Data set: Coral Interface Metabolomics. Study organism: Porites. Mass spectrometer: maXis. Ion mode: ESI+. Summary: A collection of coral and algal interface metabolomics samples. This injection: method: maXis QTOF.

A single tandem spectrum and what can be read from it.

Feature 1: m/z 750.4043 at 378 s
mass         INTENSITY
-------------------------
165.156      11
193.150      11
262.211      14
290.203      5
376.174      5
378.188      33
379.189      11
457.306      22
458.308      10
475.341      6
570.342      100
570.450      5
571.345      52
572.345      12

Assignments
1 (750.4043): Level 4: C42H49F2N9O2 | [M+H]+.
Assigned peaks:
- 378.188: C24H25FNO2+
- 193.150: C9H19F2N2+
